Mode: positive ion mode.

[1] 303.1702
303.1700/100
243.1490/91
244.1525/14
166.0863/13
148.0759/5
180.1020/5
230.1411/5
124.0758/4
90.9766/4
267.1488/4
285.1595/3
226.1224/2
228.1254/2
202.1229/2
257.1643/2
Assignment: The ion is C17H23N2O3+. Likely class: Tetrapyrroles and derivatives. Possibly formed in the source. Eluted at 4.0 min.
Peak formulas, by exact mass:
  303.1700 precursor
  267.1488 C17H19N2O+ (loss of 2 H2O)
  243.1490 C15H19N2O+ (loss of C2H4O2)
  180.1020 C10H14NO2+
  166.0863 C9H12NO2+
  148.0759 C9H10NO+
  124.0758 C7H10NO+

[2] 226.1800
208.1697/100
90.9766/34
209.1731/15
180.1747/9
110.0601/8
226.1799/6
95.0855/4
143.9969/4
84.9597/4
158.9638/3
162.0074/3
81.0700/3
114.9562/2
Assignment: The ion is C13H24NO2+. Eluted at 4.0 min.
Peak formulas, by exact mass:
  226.1799 precursor
  208.1697 C13H22NO+ (loss of H2O)
  180.1747 C12H22N+ (loss of CH2O2)
  110.0601 C6H8NO+
  95.0855 C7H11+

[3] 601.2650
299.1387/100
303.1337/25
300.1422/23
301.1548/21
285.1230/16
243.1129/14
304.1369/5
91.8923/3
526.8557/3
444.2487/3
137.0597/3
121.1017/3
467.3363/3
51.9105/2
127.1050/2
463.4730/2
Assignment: The ion is C33H37N4O7+. Likely class: Tetrapyrroles and derivatives. Eluted at 4.1 min.
Peak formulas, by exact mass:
  303.1337 C16H19N2O4+
  301.1548 C17H21N2O3+
  299.1387 C17H19N2O3+
  285.1230 C16H17N2O3+
  243.1129 C14H15N2O2+

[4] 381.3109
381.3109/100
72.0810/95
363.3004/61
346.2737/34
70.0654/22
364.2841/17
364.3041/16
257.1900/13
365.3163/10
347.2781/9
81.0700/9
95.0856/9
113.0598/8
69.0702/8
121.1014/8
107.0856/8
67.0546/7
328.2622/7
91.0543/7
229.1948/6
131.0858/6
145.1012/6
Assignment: C22H41N2O3+; most likely C22H40N2O3 as [M+H]+. No structure assigned. Eluted at 4.1 min.
Ranked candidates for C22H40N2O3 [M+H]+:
  0.10 CCCCCC(O)C=CC1CCC(=O)C1CCCCC(=O)NCCCCN (in silico)
  0.90 other
Peak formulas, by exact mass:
  381.3109 precursor
  364.2841 C22H38NO3+ (loss of NH3)
  363.3004 C22H39N2O2+ (loss of H2O)
  346.2737 C22H36NO2+ (loss of H2O + NH3)
  145.1012 C11H13+
  131.0858 C10H11+
  121.1014 C9H13+
  113.0598 C6H9O2+
  107.0856 C8H11+
  95.0856 C7H11+
  91.0543 C7H7+
  81.0700 C6H9+
  72.0810 C4H10N+
  70.0654 C4H8N+
  69.0702 C5H9+
  67.0546 C5H7+

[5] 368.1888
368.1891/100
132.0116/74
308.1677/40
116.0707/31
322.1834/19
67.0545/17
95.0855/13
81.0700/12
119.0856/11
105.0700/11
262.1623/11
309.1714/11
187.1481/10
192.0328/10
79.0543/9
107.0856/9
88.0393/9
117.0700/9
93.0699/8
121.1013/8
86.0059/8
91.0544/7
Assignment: C19H30NO4S+; most likely C19H29NO4S as [M+H]+. No structure assigned. Eluted at 4.1 min.
Peak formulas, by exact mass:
  368.1891 precursor
  322.1834 C18H28NO2S+ (loss of CH2O2)
  308.1677 C17H26NO2S+ (loss of C2H4O2)
  262.1623 C16H24NS+
  192.0328 C6H10NO4S+
  187.1481 C14H19+
  132.0116 C4H6NO2S+
  121.1013 C9H13+
  119.0856 C9H11+
  117.0700 C9H9+
  116.0707 C5H10NO2+
  107.0856 C8H11+
  105.0700 C8H9+
  95.0855 C7H11+
  93.0699 C7H9+
  91.0544 C7H7+
  88.0393 C3H6NO2+
  86.0059 C3H4NS+
  81.0700 C6H9+
  79.0543 C6H7+
  67.0545 C5H7+

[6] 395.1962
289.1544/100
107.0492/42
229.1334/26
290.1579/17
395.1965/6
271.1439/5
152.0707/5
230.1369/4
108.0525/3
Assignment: C23H27N2O4+; most likely C23H26N2O4 as [M+H]+. No structure assigned. Eluted at 4.1 min.
Peak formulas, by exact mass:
  395.1965 precursor
  289.1544 C16H21N2O3+
  271.1439 C16H19N2O2+
  229.1334 C14H17N2O+
  152.0707 C8H10NO2+
  107.0492 C7H7O+

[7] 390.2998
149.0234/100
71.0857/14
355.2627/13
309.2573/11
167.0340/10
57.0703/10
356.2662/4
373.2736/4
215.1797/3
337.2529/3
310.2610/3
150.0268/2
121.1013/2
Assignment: Tentative composition C24H40NO3+. Likely class: Benzene and substituted derivatives. Eluted at 4.1 min.
Peak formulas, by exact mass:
  355.2627 C24H35O2+ (loss of H2O + NH3)
  309.2573 C23H33+ (loss of CH7NO3)
  149.0234 C8H5O3+
  71.0857 C5H11+
  57.0703 C4H9+

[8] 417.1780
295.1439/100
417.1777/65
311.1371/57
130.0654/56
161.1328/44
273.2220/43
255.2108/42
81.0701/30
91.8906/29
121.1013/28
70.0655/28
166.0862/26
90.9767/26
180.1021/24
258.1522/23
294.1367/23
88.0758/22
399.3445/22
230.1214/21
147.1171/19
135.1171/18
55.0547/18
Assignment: C23H26N2NaO4+; most likely C23H26N2O4 as [M+Na]+. No structure assigned. This ion alone may not settle the call. Eluted at 4.1 min.
Peak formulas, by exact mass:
  417.1777 precursor
  311.1371 C16H20N2NaO3+
  295.1439 C18H19N2O2+
  294.1367 C18H18N2O2+•
  180.1021 C10H14NO2+
  166.0862 C9H12NO2+
  161.1328 C12H17+
  147.1171 C11H15+
  135.1171 C10H15+
  130.0654 C9H8N+
  121.1013 C9H13+
  88.0758 C4H10NO+
  81.0701 C6H9+
  70.0655 C4H8N+
  55.0547 C4H7+

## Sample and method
Species: Homo sapiens
Mass spectrometer: Q Exactive
Study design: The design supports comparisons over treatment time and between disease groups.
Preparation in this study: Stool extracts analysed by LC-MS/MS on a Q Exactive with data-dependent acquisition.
Clinical group: inflammatory bowel disease
Time: week 14
Material: feces
Title: Untargeted Metabolomics Samples UCSD
Keywords: untargeted metabolomics, LCMS
